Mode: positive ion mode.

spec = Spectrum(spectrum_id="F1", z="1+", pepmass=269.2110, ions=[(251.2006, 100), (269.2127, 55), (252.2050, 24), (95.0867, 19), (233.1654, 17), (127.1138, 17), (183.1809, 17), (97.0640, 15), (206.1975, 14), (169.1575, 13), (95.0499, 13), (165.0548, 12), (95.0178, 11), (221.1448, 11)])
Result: Ion formula C16H29O3+; adduct and structure open. (p = 0.96). tR 420 s.
Peak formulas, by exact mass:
m/z 269.2127 precursor
m/z 251.2006 C16H27O2+ (H2O lost)
m/z 97.0640 C6H9O+ (C10H20O2 lost)
m/z 95.0867 C7H11+ (C9H18O3 lost)
m/z 95.0499 C6H7O+ (C10H22O2 lost)

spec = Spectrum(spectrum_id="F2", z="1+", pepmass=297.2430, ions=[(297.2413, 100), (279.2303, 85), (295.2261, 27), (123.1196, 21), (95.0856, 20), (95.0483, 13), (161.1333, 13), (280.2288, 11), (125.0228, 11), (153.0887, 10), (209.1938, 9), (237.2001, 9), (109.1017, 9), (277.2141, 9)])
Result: Ion formula C18H33O3+; adduct and structure open. (p = 0.99). tR 420 s.
Peak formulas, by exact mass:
m/z 297.2413 precursor
m/z 279.2303 C18H31O2+ (H2O lost)
m/z 161.1333 C12H17+ (C6H16O3 lost)
m/z 109.1017 C8H13+ (C10H20O3 lost)
m/z 95.0856 C7H11+
m/z 95.0483 C6H7O+

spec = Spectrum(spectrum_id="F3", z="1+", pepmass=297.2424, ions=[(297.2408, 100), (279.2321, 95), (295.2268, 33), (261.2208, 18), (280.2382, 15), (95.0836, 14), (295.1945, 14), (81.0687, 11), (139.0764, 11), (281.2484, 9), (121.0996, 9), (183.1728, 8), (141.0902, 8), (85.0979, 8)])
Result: Ion formula C18H33O3+; adduct and structure open. (p = 0.99). tR 426 s.
Peak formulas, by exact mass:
m/z 297.2408 precursor
m/z 279.2321 C18H31O2+ (H2O lost)
m/z 261.2208 C18H29O+ (2 H2O lost)
m/z 141.0902 C8H13O2+ (C10H20O lost)
m/z 139.0764 C8H11O2+ (C10H22O lost)

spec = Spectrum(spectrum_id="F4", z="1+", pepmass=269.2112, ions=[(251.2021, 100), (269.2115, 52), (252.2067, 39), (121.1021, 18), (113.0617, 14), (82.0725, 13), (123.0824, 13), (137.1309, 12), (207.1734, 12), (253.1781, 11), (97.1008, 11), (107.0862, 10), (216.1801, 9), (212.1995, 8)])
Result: Ion formula C16H29O3+; adduct and structure open. (p = 0.97). tR 426 s.
Peak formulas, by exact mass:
m/z 269.2115 precursor
m/z 251.2021 C16H27O2+ (H2O lost)
m/z 207.1734 C14H23O+ (C2H6O2 lost)
m/z 121.1021 C9H13+ (C7H16O3 lost)
m/z 107.0862 C8H11+ (C8H18O3 lost)
m/z 97.1008 C7H13+ (C9H16O3 lost)

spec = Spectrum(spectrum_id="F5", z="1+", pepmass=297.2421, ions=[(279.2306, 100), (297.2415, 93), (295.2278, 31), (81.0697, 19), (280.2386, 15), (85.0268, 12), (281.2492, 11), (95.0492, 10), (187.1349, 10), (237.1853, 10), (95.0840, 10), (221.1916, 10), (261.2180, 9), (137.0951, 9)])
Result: C18H33O3+; most likely C18H32O3 as [M+H]+. No structure assigned. (p = 0.84). tR 433 s.
Peak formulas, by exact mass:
m/z 297.2415 precursor
m/z 279.2306 C18H31O2+ (H2O lost)
m/z 237.1853 C15H25O2+ (C3H8O lost)
m/z 221.1916 C15H25O+ (C3H8O2 lost)
m/z 137.0951 C9H13O+ (C9H20O2 lost)
m/z 95.0492 C6H7O+
m/z 81.0697 C6H9+

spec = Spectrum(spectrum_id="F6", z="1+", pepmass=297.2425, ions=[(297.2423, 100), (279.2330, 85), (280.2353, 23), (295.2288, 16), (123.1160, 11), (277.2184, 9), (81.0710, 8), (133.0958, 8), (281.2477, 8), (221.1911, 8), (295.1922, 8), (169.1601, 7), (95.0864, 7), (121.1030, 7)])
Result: Ion formula C18H33O3+; adduct and structure open. (p = 0.98). tR 435 s.
Peak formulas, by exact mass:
m/z 297.2423 precursor
m/z 279.2330 C18H31O2+ (H2O lost)
m/z 221.1911 C15H25O+ (C3H8O2 lost)
m/z 169.1601 C11H21O+ (C7H12O2 lost)
m/z 123.1160 C9H15+ (C9H18O3 lost)
m/z 95.0864 C7H11+
m/z 81.0710 C6H9+

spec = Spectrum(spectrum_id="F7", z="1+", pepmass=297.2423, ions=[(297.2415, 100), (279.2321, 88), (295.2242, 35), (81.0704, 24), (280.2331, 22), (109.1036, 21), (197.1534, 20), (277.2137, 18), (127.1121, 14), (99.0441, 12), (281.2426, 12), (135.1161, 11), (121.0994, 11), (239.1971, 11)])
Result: Ion formula C18H33O3+; adduct and structure open. Class: Fatty Acyls. (p = 1.00). tR 436 s.
Peak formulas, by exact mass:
m/z 297.2415 precursor
m/z 279.2321 C18H31O2+ (H2O lost)
m/z 197.1534 C12H21O2+ (C6H12O lost)
m/z 135.1161 C10H15+ (C8H18O3 lost)
m/z 127.1121 C8H15O+ (C10H18O2 lost)
m/z 99.0441 C5H7O2+ (C13H26O lost)
m/z 81.0704 C6H9+

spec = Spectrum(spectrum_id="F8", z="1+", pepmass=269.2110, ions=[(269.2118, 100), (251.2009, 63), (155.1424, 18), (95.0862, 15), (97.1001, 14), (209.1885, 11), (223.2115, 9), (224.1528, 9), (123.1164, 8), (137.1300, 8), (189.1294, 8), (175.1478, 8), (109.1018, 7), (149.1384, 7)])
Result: Ion formula C16H29O3+; adduct and structure open. (p = 0.95). tR 461 s.
Peak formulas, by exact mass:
m/z 269.2118 precursor
m/z 251.2009 C16H27O2+ (H2O lost)
m/z 175.1478 C13H19+ (C3H10O3 lost)
m/z 155.1424 C10H19O+ (C6H10O2 lost)
m/z 123.1164 C9H15+ (C7H14O3 lost)
m/z 109.1018 C8H13+ (C8H16O3 lost)
m/z 97.1001 C7H13+ (C9H16O3 lost)
m/z 95.0862 C7H11+ (C9H18O3 lost)

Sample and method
Instrument: maXis
Run type: blank
Data set: CalTech murine model autism study 2nd set
Repository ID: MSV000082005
